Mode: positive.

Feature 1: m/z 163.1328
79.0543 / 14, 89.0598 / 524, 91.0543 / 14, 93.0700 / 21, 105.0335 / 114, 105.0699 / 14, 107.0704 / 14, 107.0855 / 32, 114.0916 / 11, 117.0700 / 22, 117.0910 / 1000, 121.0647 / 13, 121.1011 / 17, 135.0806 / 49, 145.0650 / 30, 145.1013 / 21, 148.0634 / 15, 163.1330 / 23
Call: Likely formula C8H18O3 ([M+H]+, ion C8H19O3+). RT 4.7 min.
Peaks: 89.0598: C4H9O2+ (loss of C4H10O) | 117.0910: C6H13O2+ (loss of C2H6O) | 163.1330: C8H19O3+ precursor
Possible structures for C8H18O3 [M+H]+ (probability): Diethylene glycol diethyl ether, CCOCCOCCOCC 31% | 2,2-diethoxy-1-methoxypropane, CCOC(C)(COC)OCC 12% | 1,1,2-triethoxyethane, CCOCC(OCC)OCC 5% | 1,1-diethoxy-3-methoxypropane, CCOC(CCOC)OCC 3% | 1,1-diethoxy-2-methoxypropane, CCOC(OCC)C(C)OC 3% | not listed 46%

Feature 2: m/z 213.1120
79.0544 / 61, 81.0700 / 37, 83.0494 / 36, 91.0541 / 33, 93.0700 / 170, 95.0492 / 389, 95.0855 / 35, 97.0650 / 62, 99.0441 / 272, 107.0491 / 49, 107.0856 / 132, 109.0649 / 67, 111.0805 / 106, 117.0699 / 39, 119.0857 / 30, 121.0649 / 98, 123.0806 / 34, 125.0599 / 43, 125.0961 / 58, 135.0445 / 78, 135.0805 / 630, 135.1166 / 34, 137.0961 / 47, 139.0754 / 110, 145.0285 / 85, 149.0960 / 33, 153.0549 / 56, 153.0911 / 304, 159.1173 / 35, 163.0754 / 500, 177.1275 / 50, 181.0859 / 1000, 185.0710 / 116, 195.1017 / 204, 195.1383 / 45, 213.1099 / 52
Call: Composition C11H17O4+; not identified further. RT 4.4 min.
Peaks: 79.0544: C6H7+ (loss of C5H10O4) | 93.0700: C7H9+ (loss of C4H8O4) | 95.0492: C6H7O+ (loss of C5H10O3) | 97.0650: C6H9O+ (loss of C5H8O3) | 99.0441: C5H7O2+ (loss of C6H10O2) | 107.0491: C7H7O+ (loss of C4H10O3) | 107.0856: C8H11+ (loss of C3H6O4) | 109.0649: C7H9O+ (loss of C4H8O3) | 111.0805: C7H11O+ (loss of C4H6O3) | 121.0649: C8H9O+ (loss of C3H8O3) | 125.0599: C7H9O2+ (loss of C4H8O2) | 125.0961: C8H13O+ (loss of C3H4O3) | 135.0445: C8H7O2+ (loss of C3H10O2) | 135.0805: C9H11O+ (loss of C2H6O3) | 137.0961: C9H13O+ (loss of C2H4O3) | 139.0754: C8H11O2+ (loss of C3H6O2) | 153.0549: C8H9O3+ (loss of C3H8O) | 153.0911: C9H13O2+ (loss of C2H4O2) | 163.0754: C10H11O2+ (loss of CH6O2) | 181.0859: C10H13O3+ (loss of CH4O) | 195.1017: C11H15O3+ (loss of H2O) | 213.1099: C11H17O4+ precursor

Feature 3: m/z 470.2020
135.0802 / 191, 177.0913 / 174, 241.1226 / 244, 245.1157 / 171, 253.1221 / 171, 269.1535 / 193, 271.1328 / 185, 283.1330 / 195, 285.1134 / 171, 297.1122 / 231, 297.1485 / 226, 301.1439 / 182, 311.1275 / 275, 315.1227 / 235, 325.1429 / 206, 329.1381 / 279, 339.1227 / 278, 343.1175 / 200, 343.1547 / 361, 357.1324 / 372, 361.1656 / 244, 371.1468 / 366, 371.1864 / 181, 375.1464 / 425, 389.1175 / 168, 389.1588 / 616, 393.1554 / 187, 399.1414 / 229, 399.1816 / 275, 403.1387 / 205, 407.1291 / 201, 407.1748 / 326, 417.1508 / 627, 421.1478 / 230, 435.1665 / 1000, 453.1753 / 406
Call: Likely formula C22H28O10 ([M+NH4]+, ion C22H32NO10+). RT 5.4 min.
Peaks: 135.0802: C9H11O+ | 177.0913: C11H13O2+ | 241.1226: C16H17O2+ | 253.1221: C17H17O2+ | 269.1535: C18H21O2+ | 271.1328: C17H19O3+ (loss of C5H13NO7) | 297.1485: C19H21O3+ (loss of C3H11NO7) | 301.1439: C18H21O4+ (loss of C4H11NO6) | 311.1275: C19H19O4+ (loss of C3H13NO6) | 325.1429: C20H21O4+ (loss of C2H11NO6) | 329.1381: C19H21O5+ (loss of C3H11NO5) | 339.1227: C20H19O5+ (loss of C2H13NO5) | 343.1175: C19H19O6+ (loss of C3H13NO4) | 343.1547: C20H23O5+ (loss of C2H9NO5) | 361.1656: C20H25O6+ (loss of C2H7NO4) | 389.1588: C21H25O7+ (loss of CH7NO3) | 393.1554: C20H25O8+ (loss of C2H7NO2) | 403.1387: C21H23O8+ (loss of CH9NO2) | 435.1665: C22H27O9+ (loss of H2O + NH3) | 453.1753: C22H29O10+ (loss of NH3)

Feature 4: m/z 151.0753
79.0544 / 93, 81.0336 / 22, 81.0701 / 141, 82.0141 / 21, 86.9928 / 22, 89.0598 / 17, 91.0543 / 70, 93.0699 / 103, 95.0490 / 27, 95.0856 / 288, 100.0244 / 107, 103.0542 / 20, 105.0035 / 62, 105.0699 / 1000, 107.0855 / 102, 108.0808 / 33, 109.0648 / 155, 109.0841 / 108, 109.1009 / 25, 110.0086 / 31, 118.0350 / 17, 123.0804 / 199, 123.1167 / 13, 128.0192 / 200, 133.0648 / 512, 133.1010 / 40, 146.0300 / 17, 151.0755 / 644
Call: Composition C9H11O2+; not identified further. RT 4.5 min.
Peaks: 79.0544: C6H7+ (loss of C3H4O2) | 81.0701: C6H9+ (loss of C3H2O2) | 91.0543: C7H7+ (loss of C2H4O2) | 93.0699: C7H9+ (loss of C2H2O2) | 95.0856: C7H11+ (loss of C2O2) | 105.0699: C8H9+ (loss of CH2O2) | 107.0855: C8H11+ (loss of CO2) | 109.0648: C7H9O+ (loss of C2H2O) | 123.0804: C8H11O+ (loss of CO) | 133.0648: C9H9O+ (loss of H2O) | 151.0755: C9H11O2+ precursor

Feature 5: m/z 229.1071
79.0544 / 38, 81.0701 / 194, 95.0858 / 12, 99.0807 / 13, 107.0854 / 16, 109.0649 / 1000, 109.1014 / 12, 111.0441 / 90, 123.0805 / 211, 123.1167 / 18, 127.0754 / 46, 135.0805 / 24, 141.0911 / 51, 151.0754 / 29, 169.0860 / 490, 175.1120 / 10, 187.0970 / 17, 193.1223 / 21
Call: Composition C11H17O5+; not identified further. RT 5.4 min.
Peaks: 81.0701: C6H9+ (loss of C5H8O5) | 109.0649: C7H9O+ (loss of C4H8O4) | 111.0441: C6H7O2+ (loss of C5H10O3) | 123.0805: C8H11O+ (loss of C3H6O4) | 127.0754: C7H11O2+ (loss of C4H6O3) | 141.0911: C8H13O2+ (loss of C3H4O3) | 169.0860: C9H13O3+ (loss of C2H4O2)

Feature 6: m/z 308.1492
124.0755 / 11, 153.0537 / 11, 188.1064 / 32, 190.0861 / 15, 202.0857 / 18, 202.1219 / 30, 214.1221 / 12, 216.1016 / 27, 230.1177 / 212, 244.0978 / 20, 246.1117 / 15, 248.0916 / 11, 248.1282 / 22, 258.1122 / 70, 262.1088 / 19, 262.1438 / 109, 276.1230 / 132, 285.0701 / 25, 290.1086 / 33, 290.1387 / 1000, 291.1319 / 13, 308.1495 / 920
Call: Likely formula C16H21NO5 ([M+H]+, ion C16H22NO5+). RT 4.3 min.
Peaks: 230.1177: C14H16NO2+ (loss of C2H6O3) | 258.1122: C15H16NO3+ (loss of CH6O2) | 262.1438: C15H20NO3+ (loss of CH2O2) | 276.1230: C15H18NO4+ (loss of CH4O) | 290.1387: C16H20NO4+ (loss of H2O) | 308.1495: C16H22NO5+ precursor

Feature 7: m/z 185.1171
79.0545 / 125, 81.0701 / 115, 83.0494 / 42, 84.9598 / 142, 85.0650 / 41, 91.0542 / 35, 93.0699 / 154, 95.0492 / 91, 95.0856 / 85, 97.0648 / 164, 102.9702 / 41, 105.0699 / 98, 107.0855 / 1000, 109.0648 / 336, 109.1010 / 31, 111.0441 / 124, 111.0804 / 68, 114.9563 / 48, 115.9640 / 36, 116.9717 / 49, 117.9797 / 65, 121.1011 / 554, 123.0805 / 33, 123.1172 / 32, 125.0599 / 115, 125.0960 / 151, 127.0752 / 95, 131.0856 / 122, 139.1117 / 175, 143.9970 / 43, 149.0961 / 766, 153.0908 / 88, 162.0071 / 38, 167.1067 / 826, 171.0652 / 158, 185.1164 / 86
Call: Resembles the [M+H]+ spectrum of Loliolide (CC1(C)CC(O)CC2(C)OC(=O)C=C12, m/z 197.1172); the precursor differs by -C. Ion C10H17O3+, neutral C10H16O3. The link is tentative. RT 4.8 min.
Peaks: 79.0545: C6H7+ (loss of C4H10O3) | 81.0701: C6H9+ (loss of C4H8O3) | 83.0494: C5H7O+ (loss of C5H10O2) | 91.0542: C7H7+ (loss of C3H10O3) | 93.0699: C7H9+ (loss of C3H8O3) | 95.0492: C6H7O+ (loss of C4H10O2) | 95.0856: C7H11+ (loss of C3H6O3) | 97.0648: C6H9O+ (loss of C4H8O2) | 105.0699: C8H9+ (loss of C2H8O3) | 107.0855: C8H11+ (loss of C2H6O3) | 109.0648: C7H9O+ (loss of C3H8O2) | 109.1010: C8H13+ (loss of C2H4O3) | 111.0441: C6H7O2+ (loss of C4H10O) | 111.0804: C7H11O+ (loss of C3H6O2) | 121.1011: C9H13+ (loss of CH2O2 + H2O) | 123.0805: C8H11O+ (loss of C2H6O2) | 123.1172: C9H15+ (loss of CH2O3) | 125.0599: C7H9O2+ (loss of C3H8O) | 125.0960: C8H13O+ (loss of C2H4O2) | 131.0856: C10H11+ (loss of 3 H2O) | 139.1117: C9H15O+ (loss of CH2O2) | 149.0961: C10H13O+ (loss of 2 H2O) | 167.1067: C10H15O2+ (loss of H2O) | 185.1164: C10H17O3+ precursor

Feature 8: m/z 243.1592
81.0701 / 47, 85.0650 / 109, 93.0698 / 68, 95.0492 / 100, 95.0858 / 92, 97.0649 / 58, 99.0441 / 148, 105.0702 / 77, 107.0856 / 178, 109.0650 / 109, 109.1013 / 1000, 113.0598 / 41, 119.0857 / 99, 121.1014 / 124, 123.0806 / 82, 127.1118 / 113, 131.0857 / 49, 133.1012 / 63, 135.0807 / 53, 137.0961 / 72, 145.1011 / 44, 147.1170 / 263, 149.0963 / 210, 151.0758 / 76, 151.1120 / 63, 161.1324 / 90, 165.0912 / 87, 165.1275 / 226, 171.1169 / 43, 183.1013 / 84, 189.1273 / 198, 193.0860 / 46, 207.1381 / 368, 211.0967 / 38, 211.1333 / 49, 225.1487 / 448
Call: Likely formula C13H22O4 ([M+H]+, ion C13H23O4+). RT 5.5 min.
Peaks: 81.0701: C6H9+ (loss of C7H14O4) | 85.0650: C5H9O+ (loss of C8H14O3) | 93.0698: C7H9+ (loss of C6H14O4) | 95.0492: C6H7O+ (loss of C7H16O3) | 95.0858: C7H11+ (loss of C6H12O4) | 97.0649: C6H9O+ (loss of C7H14O3) | 99.0441: C5H7O2+ (loss of C8H16O2) | 105.0702: C8H9+ (loss of C5H14O4) | 107.0856: C8H11+ (loss of C5H12O4) | 109.0650: C7H9O+ (loss of C6H14O3) | 109.1013: C8H13+ (loss of C5H10O4) | 113.0598: C6H9O2+ (loss of C7H14O2) | 119.0857: C9H11+ (loss of C4H12O4) | 121.1014: C9H13+ (loss of C4H10O4) | 123.0806: C8H11O+ (loss of C5H12O3) | 127.1118: C8H15O+ (loss of C5H8O3) | 131.0857: C10H11+ (loss of C3H12O4) | 133.1012: C10H13+ (loss of C3H10O4) | 137.0961: C9H13O+ (loss of C4H10O3) | 145.1011: C11H13+ (loss of C2H10O4) | 147.1170: C11H15+ (loss of C2H8O4) | 149.0963: C10H13O+ (loss of C3H10O3) | 151.1120: C10H15O+ (loss of C3H8O3) | 161.1324: C12H17+ (loss of CH6O4) | 165.0912: C10H13O2+ (loss of C3H10O2) | 165.1275: C11H17O+ (loss of C2H6O3) | 171.1169: C13H15+ (loss of H8O4) | 183.1013: C10H15O3+ (loss of C3H8O) | 189.1273: C13H17O+ (loss of 3 H2O) | 207.1381: C13H19O2+ (loss of 2 H2O) | 211.1333: C12H19O3+ (loss of CH4O) | 225.1487: C13H21O3+ (loss of H2O)

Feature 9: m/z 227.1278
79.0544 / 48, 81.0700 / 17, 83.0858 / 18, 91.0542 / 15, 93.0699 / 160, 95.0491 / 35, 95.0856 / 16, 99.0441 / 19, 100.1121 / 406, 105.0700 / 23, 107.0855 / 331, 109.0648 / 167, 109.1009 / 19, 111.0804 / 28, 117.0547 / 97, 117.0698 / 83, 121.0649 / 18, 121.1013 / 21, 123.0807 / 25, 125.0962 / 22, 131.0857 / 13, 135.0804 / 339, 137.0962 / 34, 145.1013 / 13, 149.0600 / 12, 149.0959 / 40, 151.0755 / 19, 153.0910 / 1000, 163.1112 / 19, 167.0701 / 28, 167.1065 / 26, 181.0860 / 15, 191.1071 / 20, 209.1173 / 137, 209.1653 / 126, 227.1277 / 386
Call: Likely formula C12H18O4 ([M+H]+, ion C12H19O4+). RT 4.5 min.
Peaks: 79.0544: C6H7+ (loss of C6H12O4) | 93.0699: C7H9+ (loss of C5H10O4) | 107.0855: C8H11+ (loss of C4H8O4) | 109.0648: C7H9O+ (loss of C5H10O3) | 117.0547: C5H9O3+ (loss of C7H10O) | 117.0698: C9H9+ (loss of C3H10O4) | 135.0804: C9H11O+ (loss of C3H8O3) | 153.0910: C9H13O2+ (loss of C3H6O2) | 209.1173: C12H17O3+ (loss of H2O) | 227.1277: C12H19O4+ precursor

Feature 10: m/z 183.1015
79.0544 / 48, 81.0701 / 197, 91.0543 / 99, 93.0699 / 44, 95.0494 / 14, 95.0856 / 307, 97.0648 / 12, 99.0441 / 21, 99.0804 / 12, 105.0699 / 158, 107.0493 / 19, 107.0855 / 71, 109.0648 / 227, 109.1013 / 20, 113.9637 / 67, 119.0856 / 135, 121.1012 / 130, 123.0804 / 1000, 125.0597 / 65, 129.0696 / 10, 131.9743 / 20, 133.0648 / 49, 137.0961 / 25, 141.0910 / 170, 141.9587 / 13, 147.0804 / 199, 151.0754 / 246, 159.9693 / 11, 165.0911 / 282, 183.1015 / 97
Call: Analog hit: Cantharidin | CC12C(=O)OC(=O)C1(C)C1CCC2O1 | [M+H]+ | delta -13.9793 | +H2 -O. Formula C10H14O3, [M+H]+. The scaffold is a hypothesis. RT 4.5 min.
Peaks: 79.0544: C6H7+ (loss of C4H8O3) | 81.0701: C6H9+ (loss of C4H6O3) | 91.0543: C7H7+ (loss of C3H8O3) | 93.0699: C7H9+ (loss of C3H6O3) | 95.0494: C6H7O+ (loss of C4H8O2) | 95.0856: C7H11+ (loss of C3H4O3) | 99.0804: C6H11O+ (loss of C4H4O2) | 105.0699: C8H9+ (loss of C2H6O3) | 107.0855: C8H11+ (loss of C2H4O3) | 109.0648: C7H9O+ (loss of C3H6O2) | 109.1013: C8H13+ (loss of C2H2O3) | 119.0856: C9H11+ (loss of CH2O2 + H2O) | 123.0804: C8H11O+ (loss of C2H4O2) | 125.0597: C7H9O2+ (loss of C3H6O) | 133.0648: C9H9O+ (loss of CH6O2) | 137.0961: C9H13O+ (loss of CH2O2) | 141.0910: C8H13O2+ (loss of C2H2O) | 151.0754: C9H11O2+ (loss of CH4O) | 165.0911: C10H13O2+ (loss of H2O) | 183.1015: C10H15O3+ precursor

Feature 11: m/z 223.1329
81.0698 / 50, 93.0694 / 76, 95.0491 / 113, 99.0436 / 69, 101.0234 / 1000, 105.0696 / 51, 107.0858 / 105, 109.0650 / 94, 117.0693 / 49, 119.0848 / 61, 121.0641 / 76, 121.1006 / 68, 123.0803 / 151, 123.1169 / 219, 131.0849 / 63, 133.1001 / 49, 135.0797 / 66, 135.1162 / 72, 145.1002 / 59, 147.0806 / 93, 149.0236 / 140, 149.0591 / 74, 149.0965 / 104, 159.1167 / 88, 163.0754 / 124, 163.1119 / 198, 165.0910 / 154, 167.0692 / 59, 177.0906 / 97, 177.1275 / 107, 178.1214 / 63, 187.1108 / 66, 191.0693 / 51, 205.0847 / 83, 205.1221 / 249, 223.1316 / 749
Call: Composition C13H19O3+; not identified further. RT 4.5 min.
Peaks: 81.0698: C6H9+ (loss of C7H10O3) | 93.0694: C7H9+ (loss of C6H10O3) | 95.0491: C6H7O+ (loss of C7H12O2) | 99.0436: C5H7O2+ (loss of C8H12O) | 101.0234: C4H5O3+ (loss of C9H14) | 105.0696: C8H9+ (loss of C5H10O3) | 107.0858: C8H11+ (loss of C5H8O3) | 109.0650: C7H9O+ (loss of C6H10O2) | 117.0693: C9H9+ (loss of C4H10O3) | 119.0848: C9H11+ (loss of C4H8O3) | 121.0641: C8H9O+ (loss of C5H10O2) | 121.1006: C9H13+ (loss of C4H6O3) | 123.0803: C8H11O+ (loss of C5H8O2) | 123.1169: C9H15+ (loss of C4H4O3) | 131.0849: C10H11+ (loss of C3H8O3) | 135.0797: C9H11O+ (loss of C4H8O2) | 135.1162: C10H15+ (loss of C3H4O3) | 147.0806: C10H11O+ (loss of C3H8O2) | 149.0591: C9H9O2+ (loss of C4H10O) | 149.0965: C10H13O+ (loss of C3H6O2) | 159.1167: C12H15+ (loss of CH2O2 + H2O) | 163.0754: C10H11O2+ (loss of C3H8O) | 163.1119: C11H15O+ (loss of C2H4O2) | 165.0910: C10H13O2+ (loss of C3H6O) | 177.0906: C11H13O2+ (loss of C2H6O) | 177.1275: C12H17O+ (loss of CH2O2) | 205.1221: C13H17O2+ (loss of H2O) | 223.1316: C13H19O3+ precursor

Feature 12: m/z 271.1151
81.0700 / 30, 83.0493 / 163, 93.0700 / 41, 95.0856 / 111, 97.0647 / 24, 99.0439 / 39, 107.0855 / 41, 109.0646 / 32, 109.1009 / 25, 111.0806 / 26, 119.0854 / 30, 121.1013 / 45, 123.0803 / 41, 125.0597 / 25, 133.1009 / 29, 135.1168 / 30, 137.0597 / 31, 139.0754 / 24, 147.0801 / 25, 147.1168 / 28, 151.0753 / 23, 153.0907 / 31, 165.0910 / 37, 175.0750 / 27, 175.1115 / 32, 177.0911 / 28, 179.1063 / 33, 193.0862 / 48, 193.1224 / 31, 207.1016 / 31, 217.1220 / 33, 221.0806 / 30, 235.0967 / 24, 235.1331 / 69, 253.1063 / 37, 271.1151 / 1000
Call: Likely formula C11H20O6 ([M+Na]+, ion C11H20NaO6+). This ion alone may not settle the call. RT 4.9 min.
Peaks: 81.0700: C6H9+ (loss of C5H11NaO6) | 83.0493: C5H7O+ (loss of C6H13NaO5) | 93.0700: C7H9+ (loss of C4H11NaO6) | 95.0856: C7H11+ (loss of C4H9NaO6) | 97.0647: C6H9O+ (loss of C5H11NaO5) | 99.0439: C5H7O2+ (loss of C6H13NaO4) | 107.0855: C8H11+ (loss of C3H9NaO6) | 109.0646: C7H9O+ (loss of C4H11NaO5) | 109.1009: C8H13+ (loss of C3H7NaO6) | 111.0806: C7H11O+ (loss of C4H9NaO5) | 119.0854: C9H11+ (loss of C2H9NaO6) | 121.1013: C9H13+ (loss of C2H7NaO6) | 123.0803: C8H11O+ (loss of C3H9NaO5) | 125.0597: C7H9O2+ (loss of C4H11NaO4) | 133.1009: C10H13+ (loss of CH7NaO6) | 135.1168: C10H15+ (loss of CH5NaO6) | 137.0597: C8H9O2+ (loss of C3H11NaO4) | 139.0754: C8H11O2+ (loss of C3H9NaO4) | 147.0801: C10H11O+ (loss of CH9NaO5) | 151.0753: C9H11O2+ (loss of C2H9NaO4) | 153.0907: C9H13O2+ (loss of C2H7NaO4) | 165.0910: C10H13O2+ (loss of CH7NaO4) | 175.0750: C11H11O2+ (loss of H9NaO4) | 177.0911: C11H13O2+ (loss of H7NaO4) | 179.1063: C11H15O2+ (loss of H5NaO4) | 193.0862: C11H13O3+ (loss of H7NaO3) | 271.1151: C11H20NaO6+ precursor

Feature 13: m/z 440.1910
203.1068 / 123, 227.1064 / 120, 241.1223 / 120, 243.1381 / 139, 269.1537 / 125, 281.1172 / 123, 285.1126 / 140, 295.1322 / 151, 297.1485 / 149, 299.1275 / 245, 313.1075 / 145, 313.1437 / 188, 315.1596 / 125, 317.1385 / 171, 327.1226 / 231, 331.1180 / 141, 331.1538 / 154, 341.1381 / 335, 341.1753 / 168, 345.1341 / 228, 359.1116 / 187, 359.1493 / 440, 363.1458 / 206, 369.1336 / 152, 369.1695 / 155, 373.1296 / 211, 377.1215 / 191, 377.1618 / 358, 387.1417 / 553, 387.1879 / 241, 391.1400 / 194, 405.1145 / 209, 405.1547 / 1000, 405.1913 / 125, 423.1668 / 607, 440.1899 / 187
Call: Composition C21H30NO9+; not identified further. RT 5.2 min.
Peaks: 203.1068: C13H15O2+ | 227.1064: C15H15O2+ | 241.1223: C16H17O2+ (loss of C5H13NO7) | 243.1381: C16H19O2+ (loss of C5H11NO7) | 269.1537: C18H21O2+ (loss of C3H9NO7) | 281.1172: C18H17O3+ (loss of C3H13NO6) | 295.1322: C19H19O3+ (loss of C2H11NO6) | 297.1485: C19H21O3+ (loss of C2H9NO6) | 299.1275: C18H19O4+ (loss of C3H11NO5) | 313.1075: C18H17O5+ (loss of C3H13NO4) | 313.1437: C19H21O4+ (loss of C2H9NO5) | 315.1596: C19H23O4+ (loss of C2H7NO5) | 317.1385: C18H21O5+ (loss of C3H9NO4) | 327.1226: C19H19O5+ (loss of C2H11NO4) | 331.1180: C18H19O6+ (loss of C3H11NO3) | 331.1538: C19H23O5+ (loss of C2H7NO4) | 341.1381: C20H21O5+ (loss of CH9NO4) | 345.1341: C19H21O6+ (loss of C2H9NO3) | 359.1493: C20H23O6+ (loss of CH7NO3) | 369.1336: C21H21O6+ (loss of H9NO3) | 373.1296: C20H21O7+ (loss of CH9NO2) | 387.1879: C18H29NO8+• | 391.1400: C20H23O8+ (loss of CH7NO) | 405.1547: C21H25O8+ (loss of H2O + NH3) | 440.1899: C21H30NO9+ precursor

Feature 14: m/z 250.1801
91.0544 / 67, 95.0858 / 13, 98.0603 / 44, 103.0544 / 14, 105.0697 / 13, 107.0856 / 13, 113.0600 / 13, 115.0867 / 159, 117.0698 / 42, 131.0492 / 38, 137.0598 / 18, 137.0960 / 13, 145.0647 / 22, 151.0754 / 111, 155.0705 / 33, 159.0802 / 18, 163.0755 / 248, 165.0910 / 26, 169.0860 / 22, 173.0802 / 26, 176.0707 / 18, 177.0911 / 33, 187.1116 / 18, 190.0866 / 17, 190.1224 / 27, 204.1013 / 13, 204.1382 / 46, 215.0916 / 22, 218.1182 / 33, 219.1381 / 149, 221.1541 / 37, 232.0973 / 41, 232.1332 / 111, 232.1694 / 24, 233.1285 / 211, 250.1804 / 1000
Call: Likely formula C15H23NO2 ([M+H]+, ion C15H24NO2+). RT 4.2 min.
Peaks: 91.0544: C7H7+ (loss of C8H17NO2) | 95.0858: C7H11+ (loss of C8H13NO2) | 98.0603: C5H8NO+ (loss of C10H16O) | 103.0544: C8H7+ (loss of C7H17NO2) | 105.0697: C8H9+ (loss of C7H15NO2) | 107.0856: C8H11+ (loss of C7H13NO2) | 113.0600: C6H9O2+ (loss of C9H15N) | 117.0698: C9H9+ (loss of C6H15NO2) | 131.0492: C9H7O+ (loss of C6H17NO) | 137.0598: C8H9O2+ (loss of C7H15N) | 137.0960: C9H13O+ (loss of C6H11NO) | 151.0754: C9H11O2+ (loss of C6H13N) | 163.0755: C10H11O2+ (loss of C5H13N) | 165.0910: C10H13O2+ (loss of C5H11N) | 177.0911: C11H13O2+ (loss of C4H11N) | 187.1116: C13H15O+ (loss of C2H9NO) | 190.1224: C12H16NO+ (loss of C3H8O) | 204.1382: C13H18NO+ (loss of C2H6O) | 219.1381: C14H19O2+ (loss of CH5N) | 221.1541: C14H21O2+ (loss of CH3N) | 232.1694: C15H22NO+ (loss of H2O) | 250.1804: C15H24NO2+ precursor
Possible structures for C15H23NO2 [M+H]+ (probability): Lophocerine, COc1cc2c(cc1O)C(CC(C)C)N(C)CC2 47% | not listed 53%

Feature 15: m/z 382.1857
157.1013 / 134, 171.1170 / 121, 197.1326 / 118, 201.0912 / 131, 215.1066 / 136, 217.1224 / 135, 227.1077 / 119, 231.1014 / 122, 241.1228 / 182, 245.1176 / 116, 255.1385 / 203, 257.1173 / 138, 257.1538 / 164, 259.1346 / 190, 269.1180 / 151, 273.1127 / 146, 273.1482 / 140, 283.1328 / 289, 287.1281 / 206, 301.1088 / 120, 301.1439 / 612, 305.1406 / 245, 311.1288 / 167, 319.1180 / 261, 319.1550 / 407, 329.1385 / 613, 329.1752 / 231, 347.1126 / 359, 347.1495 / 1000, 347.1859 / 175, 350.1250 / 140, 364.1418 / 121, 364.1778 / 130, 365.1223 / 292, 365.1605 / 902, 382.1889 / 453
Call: Composition C19H28NO7+; not identified further. RT 5.2 min.
Peaks: 157.1013: C12H13+ | 171.1170: C13H15+ | 197.1326: C15H17+ (loss of C4H11NO7) | 201.0912: C13H13O2+ (loss of C6H15NO5) | 215.1066: C14H15O2+ (loss of C5H13NO5) | 217.1224: C14H17O2+ (loss of C5H11NO5) | 231.1014: C14H15O3+ (loss of C5H13NO4) | 241.1228: C16H17O2+ (loss of C3H11NO5) | 245.1176: C15H17O3+ (loss of C4H11NO4) | 255.1385: C17H19O2+ (loss of C2H9NO5) | 257.1173: C16H17O3+ (loss of C3H11NO4) | 257.1538: C17H21O2+ (loss of C2H7NO5) | 269.1180: C17H17O3+ (loss of C2H11NO4) | 273.1127: C16H17O4+ (loss of C3H11NO3) | 273.1482: C17H21O3+ (loss of C2H7NO4) | 283.1328: C18H19O3+ (loss of CH9NO4) | 287.1281: C17H19O4+ (loss of C2H9NO3) | 301.1439: C18H21O4+ (loss of CH7NO3) | 311.1288: C19H19O4+ (loss of H9NO3) | 319.1180: C17H19O6+ (loss of C2H9NO) | 319.1550: C18H23O5+ (loss of CH5NO2) | 329.1385: C19H21O5+ (loss of 2 H2O + NH3) | 347.1495: C19H23O6+ (loss of H2O + NH3) | 365.1605: C19H25O7+ (loss of NH3) | 382.1889: C19H28NO7+ precursor

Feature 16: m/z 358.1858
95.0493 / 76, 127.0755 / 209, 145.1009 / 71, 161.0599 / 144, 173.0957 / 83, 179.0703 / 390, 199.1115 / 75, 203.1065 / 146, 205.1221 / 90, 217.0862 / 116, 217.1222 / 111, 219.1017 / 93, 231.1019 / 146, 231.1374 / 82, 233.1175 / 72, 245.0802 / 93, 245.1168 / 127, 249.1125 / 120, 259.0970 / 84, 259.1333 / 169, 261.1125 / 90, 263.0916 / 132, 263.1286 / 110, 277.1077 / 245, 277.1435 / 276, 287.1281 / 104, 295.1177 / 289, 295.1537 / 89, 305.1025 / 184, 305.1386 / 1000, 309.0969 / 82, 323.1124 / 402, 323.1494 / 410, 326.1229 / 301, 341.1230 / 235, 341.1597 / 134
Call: Likely formula C17H24O7 ([M+NH4]+, ion C17H28NO7+). RT 4.8 min.
Peaks: 95.0493: C6H7O+ | 127.0755: C7H11O2+ | 145.1009: C11H13+ | 161.0599: C10H9O2+ (loss of C7H19NO5) | 173.0957: C12H13O+ (loss of C5H15NO6) | 179.0703: C10H11O3+ (loss of C7H17NO4) | 199.1115: C14H15O+ (loss of C3H13NO6) | 205.1221: C13H17O2+ (loss of C4H11NO5) | 217.1222: C14H17O2+ (loss of C3H11NO5) | 231.1019: C14H15O3+ (loss of C3H13NO4) | 231.1374: C15H19O2+ (loss of C2H9NO5) | 233.1175: C14H17O3+ (loss of C3H11NO4) | 245.0802: C14H13O4+ (loss of C3H15NO3) | 245.1168: C15H17O3+ (loss of C2H11NO4) | 249.1125: C14H17O4+ (loss of C3H11NO3) | 259.0970: C15H15O4+ (loss of C2H13NO3) | 259.1333: C16H19O3+ (loss of CH9NO4) | 261.1125: C15H17O4+ (loss of C2H11NO3) | 263.0916: C14H15O5+ (loss of C3H13NO2) | 263.1286: C15H19O4+ (loss of C2H9NO3) | 277.1077: C15H17O5+ (loss of C2H11NO2) | 277.1435: C16H21O4+ (loss of CH7NO3) | 287.1281: C17H19O4+ (loss of H9NO3) | 295.1177: C15H19O6+ (loss of C2H9NO) | 295.1537: C16H23O5+ (loss of CH5NO2) | 305.1386: C17H21O5+ (loss of 2 H2O + NH3) | 323.1494: C17H23O6+ (loss of H2O + NH3) | 341.1597: C17H25O7+ (loss of NH3)

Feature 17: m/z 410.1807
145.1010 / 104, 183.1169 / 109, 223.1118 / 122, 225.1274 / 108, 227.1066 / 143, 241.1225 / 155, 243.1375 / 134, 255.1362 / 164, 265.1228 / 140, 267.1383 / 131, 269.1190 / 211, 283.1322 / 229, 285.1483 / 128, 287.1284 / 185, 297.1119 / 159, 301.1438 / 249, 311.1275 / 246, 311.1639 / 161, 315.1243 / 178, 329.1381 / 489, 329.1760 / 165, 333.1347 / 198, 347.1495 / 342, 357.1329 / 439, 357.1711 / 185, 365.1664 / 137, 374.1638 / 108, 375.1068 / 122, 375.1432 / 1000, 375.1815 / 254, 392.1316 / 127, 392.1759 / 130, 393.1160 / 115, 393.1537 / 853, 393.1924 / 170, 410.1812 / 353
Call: Likely formula C20H24O8 ([M+NH4]+, ion C20H28NO8+). RT 5.1 min.
Peaks: 145.1010: C11H13+ | 183.1169: C14H15+ | 223.1118: C16H15O+ (loss of C4H13NO7) | 225.1274: C16H17O+ (loss of C4H11NO7) | 227.1066: C15H15O2+ (loss of C5H13NO6) | 241.1225: C16H17O2+ (loss of C4H11NO6) | 243.1375: C16H19O2+ (loss of C4H9NO6) | 265.1228: C18H17O2+ (loss of C2H11NO6) | 267.1383: C18H19O2+ (loss of C2H9NO6) | 283.1322: C18H19O3+ (loss of C2H9NO5) | 285.1483: C18H21O3+ (loss of C2H7NO5) | 287.1284: C17H19O4+ (loss of C3H9NO4) | 297.1119: C18H17O4+ (loss of C2H11NO4) | 301.1438: C18H21O4+ (loss of C2H7NO4) | 311.1275: C19H19O4+ (loss of CH9NO4) | 329.1381: C19H21O5+ (loss of CH7NO3) | 347.1495: C19H23O6+ (loss of CH5NO2) | 357.1329: C20H21O6+ (loss of 2 H2O + NH3) | 375.1432: C20H23O7+ (loss of H2O + NH3) | 393.1537: C20H25O8+ (loss of NH3) | 410.1812: C20H28NO8+ precursor

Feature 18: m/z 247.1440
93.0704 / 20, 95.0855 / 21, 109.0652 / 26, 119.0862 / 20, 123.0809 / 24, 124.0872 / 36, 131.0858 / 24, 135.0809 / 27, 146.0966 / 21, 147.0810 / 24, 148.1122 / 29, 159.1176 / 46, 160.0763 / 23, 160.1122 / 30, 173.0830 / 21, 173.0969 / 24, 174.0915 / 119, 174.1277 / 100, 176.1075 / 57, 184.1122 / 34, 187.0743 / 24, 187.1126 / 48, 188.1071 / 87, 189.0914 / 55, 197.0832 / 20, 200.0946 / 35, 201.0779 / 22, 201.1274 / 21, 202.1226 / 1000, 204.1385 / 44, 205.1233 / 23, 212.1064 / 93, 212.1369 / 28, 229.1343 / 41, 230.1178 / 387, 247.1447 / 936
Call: Composition C14H19N2O2+; not identified further. RT 5.1 min.
Peaks: 159.1176: C12H15+ (loss of C2H4N2O2) | 174.0915: C11H12NO+ (loss of C3H7NO) | 174.1277: C12H16N+ (loss of C2H3NO2) | 176.1075: C11H14NO+ (loss of C3H5NO) | 187.1126: C13H15O+ (loss of CH4N2O) | 188.1071: C12H14NO+ (loss of C2H5NO) | 189.0914: C12H13O2+ (loss of C2H6N2) | 202.1226: C13H16NO+ (loss of CH3NO) | 204.1385: C13H18NO+ (loss of HNCO) | 212.1064: C14H14NO+ (loss of H2O + NH3) | 229.1343: C14H17N2O+ (loss of H2O) | 230.1178: C14H16NO2+ (loss of NH3) | 247.1447: C14H19N2O2+ precursor

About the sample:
Source given for the study: environmental samples
Instrument: Q Exactive
Study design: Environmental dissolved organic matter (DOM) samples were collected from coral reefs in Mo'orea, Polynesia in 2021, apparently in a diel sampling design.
Material: reef water dissolved organic matter
Setting: coral reef
Title: Moorea2021 Diel PearlJam Recharge
